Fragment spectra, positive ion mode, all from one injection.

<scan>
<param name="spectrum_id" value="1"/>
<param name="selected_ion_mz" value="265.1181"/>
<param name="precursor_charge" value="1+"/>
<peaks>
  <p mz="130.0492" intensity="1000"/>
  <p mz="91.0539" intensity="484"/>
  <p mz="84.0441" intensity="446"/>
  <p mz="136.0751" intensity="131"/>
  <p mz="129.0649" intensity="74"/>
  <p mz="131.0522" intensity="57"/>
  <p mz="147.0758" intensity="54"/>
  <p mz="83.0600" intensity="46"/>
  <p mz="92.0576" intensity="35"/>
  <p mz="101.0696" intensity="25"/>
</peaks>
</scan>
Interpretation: Phenylacetylglutamine, C13H16N2O4, [M+H]+, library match (level 2). SMILES NC(=O)CCC(NC(=O)Cc1ccccc1)C(=O)O. (Carboxylic acids and derivatives). Eluted at 1.7 min.
Assigned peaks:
m/z 147.0758 C5H11N2O3+ (piece *NC(CCC(N)=O)C(=O)O)
m/z 136.0751 C8H10NO+ (piece *NC(=O)Cc1ccccc1)
m/z 130.0492 C5H8NO3+ (piece *C(CCC(N)=O)C(=O)O)
m/z 129.0649 C5H9N2O2+
m/z 91.0539 C7H7+ benzyl/tropylium
m/z 84.0441 C4H6NO+
m/z 83.0600 C4H7N2+

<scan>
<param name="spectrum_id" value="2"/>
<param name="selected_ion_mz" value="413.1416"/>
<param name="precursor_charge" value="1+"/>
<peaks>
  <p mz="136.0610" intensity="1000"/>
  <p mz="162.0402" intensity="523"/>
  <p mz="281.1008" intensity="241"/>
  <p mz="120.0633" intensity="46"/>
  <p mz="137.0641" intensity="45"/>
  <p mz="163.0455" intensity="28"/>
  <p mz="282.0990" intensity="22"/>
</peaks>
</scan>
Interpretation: [M+H]+ of N6-Threonylcarbamoyladenosine (C15H20N6O8); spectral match. OCC1OC(n2cnc3c(NC(=O)NC(C(=O)O)C(C)O)ncnc32)C(O)C1O. Eluted at 2.2 min.
Assigned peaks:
m/z 162.0402 C6H4N5O+
m/z 136.0610 C5H6N5+ protonated adenine

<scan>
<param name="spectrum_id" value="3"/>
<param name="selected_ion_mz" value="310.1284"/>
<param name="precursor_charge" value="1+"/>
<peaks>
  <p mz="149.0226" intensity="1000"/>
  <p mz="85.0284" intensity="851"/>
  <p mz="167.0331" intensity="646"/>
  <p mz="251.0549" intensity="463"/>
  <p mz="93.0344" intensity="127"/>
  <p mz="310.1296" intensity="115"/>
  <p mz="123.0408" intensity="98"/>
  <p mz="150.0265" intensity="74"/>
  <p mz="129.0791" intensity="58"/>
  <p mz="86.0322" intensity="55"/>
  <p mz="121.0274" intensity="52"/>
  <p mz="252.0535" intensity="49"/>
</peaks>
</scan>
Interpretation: Composition C15H20NO6+; not identified further. Eluted at 2.5 min.
Assigned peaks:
m/z 310.1296 C15H20NO6+ (precursor)
m/z 251.0549 C12H11O6+ loss of C3H9N
m/z 167.0331 C8H7O4+
m/z 149.0226 C8H5O3+
m/z 121.0274 C7H5O2+
m/z 85.0284 C4H5O2+

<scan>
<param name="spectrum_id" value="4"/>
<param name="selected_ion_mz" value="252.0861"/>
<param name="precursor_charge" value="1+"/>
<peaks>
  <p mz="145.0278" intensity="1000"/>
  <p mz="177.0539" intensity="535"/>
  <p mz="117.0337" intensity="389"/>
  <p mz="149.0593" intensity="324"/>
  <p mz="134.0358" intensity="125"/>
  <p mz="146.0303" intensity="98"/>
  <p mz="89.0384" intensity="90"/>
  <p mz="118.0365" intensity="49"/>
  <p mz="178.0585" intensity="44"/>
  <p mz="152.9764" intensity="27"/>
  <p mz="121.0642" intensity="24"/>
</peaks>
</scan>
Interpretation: Composition C12H14NO5+; not identified further. Eluted at 2.6 min.
Assigned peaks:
m/z 177.0539 C10H9O3+ loss of C2H5NO2
m/z 149.0593 C9H9O2+
m/z 145.0278 C9H5O2+
m/z 134.0358 C8H6O2+•
m/z 117.0337 C8H5O+
m/z 89.0384 C7H5+

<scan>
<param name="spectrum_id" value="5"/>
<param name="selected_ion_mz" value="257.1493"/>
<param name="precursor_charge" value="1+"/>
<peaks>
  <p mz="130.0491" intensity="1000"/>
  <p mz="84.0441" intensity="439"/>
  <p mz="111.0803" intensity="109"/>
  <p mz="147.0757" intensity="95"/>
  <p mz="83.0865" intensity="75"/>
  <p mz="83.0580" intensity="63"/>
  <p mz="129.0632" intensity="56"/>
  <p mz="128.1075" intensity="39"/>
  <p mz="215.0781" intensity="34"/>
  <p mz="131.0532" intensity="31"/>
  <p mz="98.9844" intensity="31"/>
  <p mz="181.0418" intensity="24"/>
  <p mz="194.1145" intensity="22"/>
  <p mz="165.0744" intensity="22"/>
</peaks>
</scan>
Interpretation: C12H21N2O4+; most likely C12H20N2O4 as [M+H]+. No structure assigned. Likely class: Carboxylic acids and derivatives. Eluted at 2.9 min.
Possible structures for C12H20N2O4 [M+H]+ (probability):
N(2)-[(2E)-3-methylhex-2-enoyl]-glutamine, CCCC(C)=CC(=O)NC(CCC(N)=O)C(=O)O: 0.17
5-amino-2-(hept-2-enoylamino)-5-oxopentanoic acid, CCCCC=CC(=O)NC(CCC(N)=O)C(=O)O (in silico): 0.06
something else: 0.77
Assigned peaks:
m/z 147.0757 C5H11N2O3+
m/z 130.0491 C5H8NO3+
m/z 111.0803 C7H11O+
m/z 84.0441 C4H6NO+

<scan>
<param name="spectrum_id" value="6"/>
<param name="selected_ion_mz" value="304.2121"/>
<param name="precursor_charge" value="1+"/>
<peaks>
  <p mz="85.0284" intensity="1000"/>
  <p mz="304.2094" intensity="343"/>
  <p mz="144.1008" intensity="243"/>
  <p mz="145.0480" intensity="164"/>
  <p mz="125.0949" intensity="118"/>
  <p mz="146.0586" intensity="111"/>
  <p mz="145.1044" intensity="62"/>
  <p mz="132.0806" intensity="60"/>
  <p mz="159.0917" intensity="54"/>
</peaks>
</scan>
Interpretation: CAR 8:0;O, C15H29NO5, [M+H]+; acylcarnitine by its class-specific fragments. Only the carbons, unsaturation and extra oxygens of the chain are known. Eluted at 3.2 min.
Assigned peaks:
m/z 304.2094 C15H30NO5+ (precursor)
m/z 146.0586 C9H8NO+
m/z 145.0480 C6H9O4+
m/z 144.1008 C7H14NO2+
m/z 132.0806 C9H10N+
m/z 125.0949 C8H13O+
m/z 85.0284 C4H5O2+

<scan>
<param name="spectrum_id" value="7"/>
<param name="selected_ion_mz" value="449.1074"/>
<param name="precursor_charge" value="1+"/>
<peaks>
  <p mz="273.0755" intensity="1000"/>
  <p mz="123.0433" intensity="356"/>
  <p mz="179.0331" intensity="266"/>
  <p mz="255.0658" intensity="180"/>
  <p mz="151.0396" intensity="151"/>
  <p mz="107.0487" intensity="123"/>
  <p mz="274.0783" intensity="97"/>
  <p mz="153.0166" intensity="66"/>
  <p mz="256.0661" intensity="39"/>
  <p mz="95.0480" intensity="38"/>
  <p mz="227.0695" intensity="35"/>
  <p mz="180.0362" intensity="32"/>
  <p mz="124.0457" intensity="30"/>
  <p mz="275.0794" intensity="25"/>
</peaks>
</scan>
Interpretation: Composition C21H21O11+; not identified further. Eluted at 3.3 min.
Assigned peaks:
m/z 273.0755 C15H13O5+
m/z 179.0331 C9H7O4+
m/z 153.0166 C7H5O4+
m/z 123.0433 C7H7O2+
m/z 107.0487 C7H7O+

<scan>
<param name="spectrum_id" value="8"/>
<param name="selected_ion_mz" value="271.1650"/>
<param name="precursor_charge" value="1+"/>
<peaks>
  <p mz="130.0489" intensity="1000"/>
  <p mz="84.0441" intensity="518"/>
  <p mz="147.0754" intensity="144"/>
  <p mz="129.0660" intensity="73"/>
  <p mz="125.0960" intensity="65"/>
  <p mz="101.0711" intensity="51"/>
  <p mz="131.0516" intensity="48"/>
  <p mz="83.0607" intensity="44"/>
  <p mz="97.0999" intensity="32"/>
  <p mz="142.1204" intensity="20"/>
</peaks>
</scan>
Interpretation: C13H23N2O4+; most likely C13H22N2O4 as [M+H]+. No structure assigned. Likely class: Carboxylic acids and derivatives. Eluted at 3.4 min.
Assigned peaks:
m/z 147.0754 C5H11N2O3+
m/z 130.0489 C5H8NO3+
m/z 129.0660 C5H9N2O2+
m/z 125.0960 C8H13O+
m/z 101.0711 C4H9N2O+
m/z 84.0441 C4H6NO+
m/z 83.0607 C4H7N2+

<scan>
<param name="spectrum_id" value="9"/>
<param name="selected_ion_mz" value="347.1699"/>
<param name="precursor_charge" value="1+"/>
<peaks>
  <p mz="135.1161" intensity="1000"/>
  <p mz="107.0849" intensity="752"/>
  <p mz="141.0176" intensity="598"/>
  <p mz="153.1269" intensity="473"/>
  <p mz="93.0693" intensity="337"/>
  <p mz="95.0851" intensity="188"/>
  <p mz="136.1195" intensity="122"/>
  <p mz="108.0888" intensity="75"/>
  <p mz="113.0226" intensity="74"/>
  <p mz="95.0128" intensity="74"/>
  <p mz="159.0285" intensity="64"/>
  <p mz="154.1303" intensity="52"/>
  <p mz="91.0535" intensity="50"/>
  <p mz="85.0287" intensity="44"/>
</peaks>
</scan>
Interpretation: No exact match. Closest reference: 2-(hydroxymethyl)-6-[4-(hydroxymethyl)-1-propan-2-ylcyclohex-3-en-1-yl]oxyoxane-3,4,5-triol, CC(C)C1(OC2OC(CO)C(O)C(O)C2O)CC=C(CO)CC1 ([M+H]+ 333.1908), shifted by +13.9793 (+O -H2). Ion C16H27O8+, neutral C16H26O8. The link is tentative. Eluted at 3.5 min.
Assigned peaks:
m/z 159.0285 C6H7O5+
m/z 153.1269 C10H17O+
m/z 141.0176 C6H5O4+
m/z 135.1161 C10H15+
m/z 113.0226 C5H5O3+
m/z 107.0849 C8H11+
m/z 95.0851 C7H11+
m/z 95.0128 C5H3O2+
m/z 93.0693 C7H9+
m/z 91.0535 C7H7+
m/z 85.0287 C4H5O2+

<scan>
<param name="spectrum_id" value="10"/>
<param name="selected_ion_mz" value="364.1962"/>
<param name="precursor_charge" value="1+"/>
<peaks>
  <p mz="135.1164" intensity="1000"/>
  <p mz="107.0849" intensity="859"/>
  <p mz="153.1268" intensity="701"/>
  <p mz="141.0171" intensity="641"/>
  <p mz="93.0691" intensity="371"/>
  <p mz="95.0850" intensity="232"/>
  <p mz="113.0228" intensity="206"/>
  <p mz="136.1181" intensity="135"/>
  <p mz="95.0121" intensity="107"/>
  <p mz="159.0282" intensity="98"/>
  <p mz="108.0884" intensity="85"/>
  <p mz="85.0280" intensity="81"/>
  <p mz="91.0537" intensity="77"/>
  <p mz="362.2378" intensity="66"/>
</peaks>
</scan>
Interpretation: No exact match. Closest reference: 2-(hydroxymethyl)-6-[4-(hydroxymethyl)-1-propan-2-ylcyclohex-3-en-1-yl]oxyoxane-3,4,5-triol, CC(C)C1(OC2OC(CO)C(O)C(O)C2O)CC=C(CO)CC1 ([M+NH4]+ 350.2173), shifted by +13.9793 (+O -H2). That gives C16H26O8 ([M+NH4]+). The scaffold is a hypothesis. Eluted at 3.5 min.
Assigned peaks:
m/z 159.0282 C6H7O5+
m/z 153.1268 C10H17O+
m/z 141.0171 C6H5O4+
m/z 135.1164 C10H15+
m/z 107.0849 C8H11+
m/z 95.0850 C7H11+
m/z 95.0121 C5H3O2+
m/z 93.0691 C7H9+
m/z 91.0537 C7H7+
m/z 85.0280 C4H5O2+

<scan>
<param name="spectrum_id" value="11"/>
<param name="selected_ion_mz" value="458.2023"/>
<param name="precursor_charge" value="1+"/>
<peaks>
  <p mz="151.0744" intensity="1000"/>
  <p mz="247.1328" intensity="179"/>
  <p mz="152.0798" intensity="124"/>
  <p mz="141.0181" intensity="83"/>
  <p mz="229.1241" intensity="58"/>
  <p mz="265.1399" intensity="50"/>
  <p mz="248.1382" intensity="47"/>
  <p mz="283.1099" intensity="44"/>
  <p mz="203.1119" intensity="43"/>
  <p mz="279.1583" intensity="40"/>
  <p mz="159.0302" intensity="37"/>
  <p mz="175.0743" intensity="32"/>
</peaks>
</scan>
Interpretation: C21H32NO10+; most likely C21H28O10 as [M+NH4]+. No structure assigned. Likely class: Organooxygen compounds. Eluted at 3.7 min.
Possible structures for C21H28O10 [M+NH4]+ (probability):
gamma-CEHC glucuronide, Cc1c(OC2OC(C(=O)O)C(O)C(O)C2O)cc2c(c1C)OC(C)(CCC(=O)O)CC2: 0.45
something else: 0.55
Assigned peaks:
m/z 247.1328 C15H19O3+
m/z 151.0744 C9H11O2+
m/z 141.0181 C6H5O4+

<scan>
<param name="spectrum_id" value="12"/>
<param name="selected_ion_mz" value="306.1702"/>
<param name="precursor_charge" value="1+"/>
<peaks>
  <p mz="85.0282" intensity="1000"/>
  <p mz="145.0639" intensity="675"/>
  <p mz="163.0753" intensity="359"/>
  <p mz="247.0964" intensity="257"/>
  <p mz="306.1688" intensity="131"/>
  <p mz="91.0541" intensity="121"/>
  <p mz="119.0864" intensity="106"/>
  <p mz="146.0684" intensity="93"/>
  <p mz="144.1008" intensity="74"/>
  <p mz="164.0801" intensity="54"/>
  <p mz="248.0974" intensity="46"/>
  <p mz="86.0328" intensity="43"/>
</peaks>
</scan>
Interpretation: Composition C17H24NO4+; not identified further. Eluted at 3.7 min.
Assigned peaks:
m/z 306.1688 C17H24NO4+ (precursor)
m/z 247.0964 C14H15O4+ loss of C3H9N
m/z 163.0753 C10H11O2+
m/z 145.0639 C10H9O+
m/z 144.1008 C7H14NO2+
m/z 91.0541 C7H7+
m/z 85.0282 C4H5O2+

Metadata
Sample origin: Homo sapiens
Instrument: maXis
Material: urine
Treatment: storage in fridge for 24 hours
Title: Urine Storage Study 5.16.22
